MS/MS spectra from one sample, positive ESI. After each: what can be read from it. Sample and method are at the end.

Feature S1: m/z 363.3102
over 20%	89.060; 133.086
up to 20%	195.123 [C8H19O5+ loss of C12H24]; 90.977; 107.071 [C4H11O3+]; 151.097 [C6H15O4+]; 71.086; 177.113; 158.964; 303.345; 57.071
Annotation: Likely formula C20H42O5 ([M+H]+, ion C20H43O5+). Likely class: Organooxygen compounds. Confidence 0.97. Elutes at 10.4 min.
Ranked candidates for C20H42O5 [M+H]+: 3,6,9,12-Tetraoxatetracosan-1-ol, CCCCCCCCCCCCOCCOCCOCCOCCO (0.30) | 2-[2-[2-[2-(3-methylundecoxy)ethoxy]ethoxy]ethoxy]ethanol, CCCCCCCCC(C)CCOCCOCCOCCOCCO (0.03) | 2-[2-[2-(2-dodecan-2-yloxyethoxy)ethoxy]ethoxy]ethanol, CCCCCCCCCCC(C)OCCOCCOCCOCCO (0.03) | other (0.64)

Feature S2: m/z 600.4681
over 20%	89.060 [C4H9O2+]; 133.086 [C6H13O3+]; 57.071 [C4H9+]; 71.086 [C5H11+]
up to 20%	85.102 [C6H13+]; 177.112 [C8H17O4+]; 303.333; 73.065 [C4H9O+]; 87.044 [C4H7O2+]; 97.101 [C7H13+]; 99.117 [C7H15+]; 83.086 [C6H11+]; 107.071 [C4H11O3+]; 130.087; 74.097; 153.032
Annotation: [M+NH4]+, C30H62O10, O(CCOCCOCCOCCCCCCCCCCCC)CCOCCOCCOCCOCCOCCO, Polidocanol [level 2] Chain isomers are possible. Belongs to Organic oxygen compounds > Organooxygen compounds. Elutes at 10.4 min.

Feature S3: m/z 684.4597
over 20%	543.441 [C35H59O4+ loss of C2H8NO4P]; 95.086 [C7H11+]; 81.070 [C6H9+]; 91.055 [C7H7+]; 57.071 [C4H9+]; 71.086 [C5H11+]; 67.055 [C5H7+]; 285.243 [C17H33O3+]; 119.086 [C9H11+]; 79.055 [C6H7+]; 93.070 [C7H9+]; 105.070 [C8H9+]; 85.102 [C6H13+]; 69.071 [C5H9+]; 109.101 [C8H13+]; 161.132 [C12H17+]; 133.101 [C10H13+]; 121.101 [C9H13+]
up to 20%	83.086 [C6H11+]; 55.055 [C4H7+]; 107.086 [C8H11+]; 211.206 [C14H27O+]; 303.318; 135.117 [C10H15+]; 131.085 [C10H11+]; 123.117 [C9H15+]; 184.073 [C5H15NO4P+]; 236.148
Annotation: Ion formula C37H67NO8P+; adduct and structure open. Likely class: Glycerophospholipids. Confidence 1.00. Elutes at 10.4 min.

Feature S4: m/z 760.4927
over 20%	184.073 [C5H15NO4P+]
up to 20%	86.097 [C5H12N+]; 91.055 [C7H7+]; 125.000 [C2H6O4P+]; 93.070 [C7H9+]; 79.055 [C6H7+]; 67.055 [C5H7+]; 119.086 [C9H11+]; 105.070 [C8H9+]; 81.070 [C6H9+]; 95.086 [C7H11+]; 185.077; 619.473 [C41H63O4+ loss of C2H8NO4P]; 133.101; 60.081; 107.086; 131.086; 121.101; 117.070; 333.243; 69.071; 161.132; 186.078; 55.055; 109.102
Annotation: Ion formula C43H71NO8P+; adduct and structure open. Likely class: Glycerophospholipids. Confidence 0.96. Elutes at 10.5 min.

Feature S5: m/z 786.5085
over 20%	184.073 [C5H15NO4P+]
up to 20%	91.055 [C7H7+]; 86.097 [C5H12N+]; 67.055 [C5H7+]; 93.070 [C7H9+]; 79.055 [C6H7+]; 105.070 [C8H9+]; 119.086 [C9H11+]; 81.070 [C6H9+]; 95.086 [C7H11+]; 185.077; 131.086 [C10H11+]; 125.000 [C2H6O4P+]; 117.070 [C9H9+]; 133.101 [C10H13+]; 107.086 [C8H11+]; 145.101 [C11H13+]; 645.487; 186.078; 121.101; 60.081; 361.273; 69.071; 359.258; 55.055; 147.117; 159.117; 109.101
Annotation: Ion formula C45H73NO8P+; adduct and structure open. Likely class: Glycerophospholipids. Confidence 0.99. Elutes at 10.5 min.

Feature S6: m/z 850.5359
over 20%	146.982 [C2H5NaO4P+]; 667.469 [C36H69NaO7P+ loss of C12H9NO]; 86.097 [C5H12N+]
up to 20%	184.073; 91.055 [C7H7+]; 93.070 [C7H9+]; 67.055 [C5H7+]; 79.055 [C6H7+]; 71.074; 119.086 [C9H11+]; 105.070 [C8H9+]; 791.463 [C45H69NaO8P+ loss of C3H9N]; 81.070 [C6H9+]; 95.086 [C7H11+]; 131.086 [C10H11+]; 117.070 [C9H9+]; 133.101 [C10H13+]; 645.486; 487.221; 145.101 [C11H13+]; 107.086 [C8H11+]; 125.000; 121.102; 69.070; 188.008; 489.233; 97.065; 147.117
Annotation: Likely formula C48H78NO8P ([M+Na]+, ion C48H78NNaO8P+). Likely class: Glycerophospholipids. Confidence 0.92. Elutes at 10.6 min.

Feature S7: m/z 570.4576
over 20%	89.060 [C4H9O2+]; 133.086 [C6H13O3+]
up to 20%	177.112 [C8H17O4+]; 87.045; 371.227; 216.960; 130.086
Annotation: Likely formula C29H60O9 ([M+NH4]+, ion C29H64NO9+). Likely class: Organooxygen compounds. Confidence 0.96. Elutes at 10.6 min.
Ranked candidates for C29H60O9 [M+NH4]+: CCCCCCCCCCCC(C)OCCOCCOCCOCCOCCOCCOCCOCCO (0.26) | CCCCCCCCCCCCCOCCOCCOCCOCCOCCOCCOCCOCCO (0.14) | CCCCCCCCCCC(CC)OCCOCCOCCOCCOCCOCCOCCOCCO (in silico) (0.04) | CCCCCCC(CCCCCC)OCCOCCOCCOCCOCCOCCOCCOCCO (in silico) (0.03) | other (0.53)

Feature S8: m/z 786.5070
over 20%	184.073 [C5H15NO4P+]; 91.055 [C7H7+]; 67.055 [C5H7+]; 79.055 [C6H7+]; 93.070 [C7H9+]; 105.070 [C8H9+]; 119.086 [C9H11+]; 95.086 [C7H11+]; 81.070 [C6H9+]; 131.086 [C10H11+]; 117.070 [C9H9+]
up to 20%	133.101 [C10H13+]; 86.097 [C5H12N+]; 107.086 [C8H11+]; 145.101 [C11H13+]; 645.488 [C43H65O4+ loss of C2H8NO4P]; 69.071 [C5H9+]; 121.102 [C9H13+]; 55.055 [C4H7+]; 185.077; 125.000 [C2H6O4P+]; 359.258 [C23H35O3+]; 147.117 [C11H15+]; 361.274; 129.070 [C10H9+]; 109.101 [C8H13+]; 203.180 [C15H23+]; 143.086 [C11H11+]
Annotation: Ion formula C45H73NO8P+; adduct and structure open. Likely class: Glycerophospholipids. Confidence 0.99. Elutes at 10.6 min.

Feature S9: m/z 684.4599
over 20%	543.441 [C35H59O4+ loss of C2H8NO4P]; 95.086 [C7H11+]; 91.055 [C7H7+]; 81.070 [C6H9+]; 57.071 [C4H9+]; 71.086 [C5H11+]; 67.055 [C5H7+]; 285.243 [C17H33O3+]; 119.086 [C9H11+]; 105.070 [C8H9+]; 79.055 [C6H7+]; 93.070 [C7H9+]; 85.102 [C6H13+]; 69.070 [C5H9+]; 109.102 [C8H13+]; 161.133 [C12H17+]; 133.101 [C10H13+]
up to 20%	107.086 [C8H11+]; 211.206 [C14H27O+]; 55.055 [C4H7+]; 83.086 [C6H11+]; 117.070 [C9H9+]; 121.101 [C9H13+]; 123.117 [C9H15+]; 97.101 [C7H13+]; 131.086 [C10H11+]; 111.117 [C8H15+]; 302.247
Annotation: Ion formula C37H67NO8P+; adduct and structure open. Likely class: Glycerophospholipids. Confidence 1.00. Elutes at 10.6 min.

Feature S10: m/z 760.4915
over 20%	184.073 [C5H15NO4P+]; 91.055 [C7H7+]
up to 20%	86.097 [C5H12N+]; 93.070 [C7H9+]; 67.055 [C5H7+]; 119.086 [C9H11+]; 79.055 [C6H7+]; 105.070 [C8H9+]; 95.086 [C7H11+]; 81.070 [C6H9+]; 619.472; 133.101 [C10H13+]; 125.000 [C2H6O4P+]; 121.101 [C9H13+]; 107.086 [C8H11+]; 333.242; 131.086 [C10H11+]; 117.070 [C9H9+]; 161.133 [C12H17+]; 69.071 [C5H9+]; 185.077; 109.102; 60.081; 145.101; 147.117; 55.055; 159.117; 335.259
Annotation: Ion formula C43H71NO8P+; adduct and structure open. Likely class: Glycerophospholipids. Confidence 0.96. Elutes at 10.7 min.

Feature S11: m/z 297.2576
over 20%	297.258 [precursor]; 147.117 [C11H15+ loss of C11H18]; 95.086 [C7H11+]; 159.117 [C12H15+ loss of C10H18]; 161.132 [C12H17+ loss of C10H16]
up to 20%	135.117 [C10H15+ loss of C12H18]; 109.102 [C8H13+ loss of C14H20]; 187.148 [C14H19+ loss of C8H14]; 173.133 [C13H17+ loss of C9H16]; 81.070 [C6H9+]; 215.179 [C16H23+ loss of C6H10]; 133.101 [C10H13+ loss of C12H20]; 107.086 [C8H11+ loss of C14H22]; 149.133 [C11H17+ loss of C11H16]; 201.164 [C15H21+ loss of C7H12]; 121.102 [C9H13+ loss of C13H20]; 163.148 [C12H19+ loss of C10H14]; 145.101 [C11H13+ loss of C11H20]; 119.086 [C9H11+ loss of C13H22]; 93.070 [C7H9+]; 105.070 [C8H9+ loss of C14H24]; 213.163; 175.148 [C13H19+ loss of C9H14]; 189.164 [C14H21+ loss of C8H12]; 241.195 [C18H25+ loss of C4H8]; 123.117 [C9H15+ loss of C13H18]; 69.071 [C5H9+]; 67.055 [C5H7+]
Annotation: Ion formula C22H33+; adduct and structure open. Confidence 0.92. Elutes at 10.7 min.

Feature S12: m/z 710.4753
over 20%	95.086 [C7H11+]; 569.456; 81.070 [C6H9+]; 91.055 [C7H7+]; 67.055 [C5H7+]; 93.070 [C7H9+]; 69.070 [C5H9+]; 285.242; 57.071 [C4H9+]; 79.055 [C6H7+]; 105.070 [C8H9+]; 119.086 [C9H11+]; 71.086 [C5H11+]; 109.102 [C8H13+]; 83.086 [C6H11+]; 55.055 [C4H7+]; 107.086 [C8H11+]; 121.101 [C9H13+]; 97.102 [C7H13+]; 131.085 [C10H11+]; 311.258 [C19H35O3+]; 117.070 [C9H9+]; 133.101 [C10H13+]; 161.132 [C12H17+]
up to 20%	85.102 [C6H13+]; 123.117 [C9H15+]; 236.149 [C10H22NO5+]; 135.117 [C10H15+]
Annotation: Ion formula C39H69NO8P+; adduct and structure open. Likely class: Glycerophospholipids. Confidence 0.99. Elutes at 10.7 min.

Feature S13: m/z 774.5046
over 20%	146.982 [C2H5NaO4P+]; 184.073; 591.438; 86.097 [C5H12N+]
up to 20%	715.429; 67.055 [C5H7+]; 95.086 [C7H11+]; 81.071 [C6H9+]; 569.456; 91.055 [C7H7+]; 125.000; 71.074; 79.055 [C6H7+]; 93.070 [C7H9+]; 105.071 [C8H9+]; 69.070 [C5H9+]; 57.071 [C4H9+]; 71.086 [C5H11+]; 119.086 [C9H11+]; 109.102 [C8H13+]; 285.243 [C17H33O3+]; 83.086 [C6H11+]; 107.086 [C8H11+]; 121.102; 117.070; 55.055; 85.102; 131.086
Annotation: Likely formula C42H74NO8P ([M+Na]+, ion C42H74NNaO8P+). Likely class: Glycerophospholipids. Confidence 0.96. Elutes at 10.7 min.

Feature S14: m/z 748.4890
over 20%	146.982 [C2H5NaO4P+]; 565.423; 86.097 [C5H12N+]; 184.073
up to 20%	95.086 [C7H11+]; 67.055 [C5H7+]; 81.071 [C6H9+]; 91.055 [C7H7+]; 689.411; 79.055 [C6H7+]; 543.440 [C33H60NaO4+]; 93.070 [C7H9+]; 57.071 [C4H9+]; 105.070 [C8H9+]; 71.086 [C5H11+]; 69.071 [C5H9+]; 71.074; 303.326; 83.086 [C6H11+]; 119.086 [C9H11+]; 185.077; 85.102 [C6H13+]; 55.055 [C4H7+]; 133.102 [C10H13+]; 124.999; 107.086 [C8H11+]; 385.271; 109.101 [C8H13+]
Annotation: Likely formula C40H72NO8P ([M+Na]+, ion C40H72NNaO8P+). Likely class: Glycerophospholipids. Confidence 0.99. Elutes at 10.7 min.

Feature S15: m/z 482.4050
over 20%	89.060; 133.086
up to 20%	177.112; 283.175 [C12H27O7+ loss of C13H29N]; 57.071 [C4H9+]; 71.086 [C5H11+]; 74.097; 85.102 [C6H13+]; 195.122; 130.087; 87.045; 73.066
Annotation: Likely formula C25H52O7 ([M+NH4]+, ion C25H56NO7+). Likely class: Organooxygen compounds. Confidence 0.92. Elutes at 10.7 min.
Ranked candidates for C25H52O7 [M+NH4]+: CCCCCCCCCCCCCOCCOCCOCCOCCOCCOCCO (0.21) | CCCCCCCCCCCC(C)OCCOCCOCCOCCOCCOCCO (in silico) (0.12) | CC(C)CCCCCCCCCCOCCOCCOCCOCCOCCOCCO (0.03) | other (0.64)

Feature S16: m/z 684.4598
over 20%	543.442 [C35H59O4+ loss of C2H8NO4P]; 95.086 [C7H11+]; 91.055 [C7H7+]; 57.071 [C4H9+]; 71.086 [C5H11+]; 285.242 [C17H33O3+]; 81.070 [C6H9+]; 67.055 [C5H7+]; 119.086 [C9H11+]; 105.070 [C8H9+]; 93.070 [C7H9+]; 79.055 [C6H7+]; 85.102 [C6H13+]; 69.071 [C5H9+]; 109.102 [C8H13+]; 161.133 [C12H17+]
up to 20%	133.101 [C10H13+]; 211.205 [C14H27O+]; 107.086 [C8H11+]; 83.086 [C6H11+]; 55.055 [C4H7+]; 121.101 [C9H13+]; 123.117 [C9H15+]; 97.102 [C7H13+]; 159.117 [C12H15+]; 117.070 [C9H9+]; 131.086 [C10H11+]; 145.101 [C11H13+]
Annotation: phosphatidylethanolamine; PE 32:4; C37H66NO8P; [M+H]+. Only the total of carbons and double bonds is known. Elutes at 10.7 min.

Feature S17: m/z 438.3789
over 20%	89.060; 133.086; 239.150 [C10H23O6+ loss of C13H29N]
up to 20%	57.071 [C4H9+]; 217.809; 74.097; 71.086 [C5H11+]; 177.112; 195.123 [C8H19O5+]; 85.102 [C6H13+]; 217.783; 130.086; 107.071; 303.324; 129.831
Annotation: Likely formula C23H48O6 ([M+NH4]+, ion C23H52NO6+). Likely class: Organooxygen compounds. Confidence 0.93. Elutes at 10.7 min.
Ranked candidates for C23H48O6 [M+NH4]+: 2-[2-[2-[2-(2-tridecoxyethoxy)ethoxy]ethoxy]ethoxy]ethanol, CCCCCCCCCCCCCOCCOCCOCCOCCOCCO (0.19) | CCCCCCCCCCCC(C)OCCOCCOCCOCCOCCO (in silico) (0.13) | other (0.68)

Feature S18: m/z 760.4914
over 20%	184.073 [C5H15NO4P+]
up to 20%	86.097 [C5H12N+]; 91.055 [C7H7+]; 67.055 [C5H7+]; 93.070 [C7H9+]; 79.055 [C6H7+]; 119.086 [C9H11+]; 105.070 [C8H9+]; 81.070 [C6H9+]; 95.086 [C7H11+]; 125.000 [C2H6O4P+]; 133.101 [C10H13+]; 107.086 [C8H11+]; 619.473 [C41H63O4+ loss of C2H8NO4P]; 60.081 [C3H10N+]; 333.243 [C21H33O3+]; 121.101; 117.070; 89.060; 185.077; 161.132; 131.086; 55.055; 69.071; 109.101; 145.101; 186.078
Annotation: Ion formula C43H71NO8P+; adduct and structure open. Likely class: Glycerophospholipids. Confidence 0.96. Elutes at 10.7 min.

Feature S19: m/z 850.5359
over 20%	146.982 [C2H5NaO4P+]; 667.470 [C36H69NaO7P+ loss of C12H9NO]; 86.097 [C5H12N+]
up to 20%	91.055 [C7H7+]; 184.074; 79.055 [C6H7+]; 67.055 [C5H7+]; 105.070 [C8H9+]; 93.070 [C7H9+]; 81.070 [C6H9+]; 119.086 [C9H11+]; 71.074; 95.086 [C7H11+]; 791.461; 131.085 [C10H11+]; 117.070 [C9H9+]; 107.086 [C8H11+]; 487.221; 645.486; 69.070; 133.101; 145.101; 121.101; 125.000; 97.065; 489.238; 143.086; 188.008
Annotation: Likely formula C48H78NO8P ([M+Na]+, ion C48H78NNaO8P+). Likely class: Glycerophospholipids. Confidence 0.92. Elutes at 10.8 min.

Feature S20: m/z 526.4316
over 20%	89.060; 133.086
up to 20%	177.113; 74.097; 327.202 [C14H31O8+ loss of C13H29N]; 260.707; 57.071; 456.069; 85.102; 87.045; 73.065; 321.766; 104.959
Annotation: Likely formula C27H56O8 ([M+NH4]+, ion C27H60NO8+). Likely class: Organooxygen compounds. Confidence 0.96. Elutes at 10.8 min.
Ranked candidates for C27H56O8 [M+NH4]+: CCCCCCCCCCCCCOCCOCCOCCOCCOCCOCCOCCO (0.19) | CCCCCCCCCCCC(C)OCCOCCOCCOCCOCCOCCOCCO (in silico) (0.10) | other (0.71)

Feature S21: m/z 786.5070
over 20%	184.073 [C5H15NO4P+]; 91.055 [C7H7+]; 79.055 [C6H7+]; 93.070 [C7H9+]; 67.055 [C5H7+]; 119.086 [C9H11+]; 105.070 [C8H9+]; 81.070 [C6H9+]; 95.086 [C7H11+]
up to 20%	131.086 [C10H11+]; 86.097 [C5H12N+]; 117.070 [C9H9+]; 133.101 [C10H13+]; 107.086 [C8H11+]; 145.101 [C11H13+]; 645.489 [C43H65O4+ loss of C2H8NO4P]; 121.101 [C9H13+]; 185.077; 69.071 [C5H9+]; 125.000 [C2H6O4P+]; 361.273; 359.258 [C23H35O3+]; 109.102 [C8H13+]; 159.117 [C12H15+]; 55.055 [C4H7+]; 203.180 [C15H23+]; 147.117 [C11H15+]; 97.065 [C6H9O+]
Annotation: Ion formula C45H73NO8P+; adduct and structure open. Likely class: Glycerophospholipids. Confidence 0.99. Elutes at 10.8 min.

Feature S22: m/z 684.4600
over 20%	74.097 [C4H12N+]; 543.441 [C35H59O4+ loss of C2H8NO4P]; 57.071 [C4H9+]; 91.055 [C7H7+]; 95.086 [C7H11+]; 71.086 [C5H11+]; 285.242 [C17H33O3+]; 81.070 [C6H9+]; 67.055 [C5H7+]; 119.086 [C9H11+]; 105.070 [C8H9+]; 79.055 [C6H7+]; 109.102 [C8H13+]; 93.070 [C7H9+]; 85.102 [C6H13+]; 161.133 [C12H17+]
up to 20%	216.911; 69.071 [C5H9+]; 133.101 [C10H13+]; 211.205 [C14H27O+]; 55.055 [C4H7+]; 83.086 [C6H11+]; 107.086 [C8H11+]; 121.101 [C9H13+]; 131.086 [C10H11+]; 236.149 [C10H22NO5+]; 97.101 [C7H13+]; 117.070 [C9H9+]
Annotation: phosphatidylethanolamine; PE 32:4; C37H66NO8P; [M+H]+. Sum composition; the individual chains are not resolved. Elutes at 10.8 min.

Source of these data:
Source given for the study: environmental samples
MS platform: Q Exactive HF
Preparation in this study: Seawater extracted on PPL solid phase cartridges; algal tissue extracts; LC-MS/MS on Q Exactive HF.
Setting: kelp forest site 2
Material: algal tissue extract
Dataset: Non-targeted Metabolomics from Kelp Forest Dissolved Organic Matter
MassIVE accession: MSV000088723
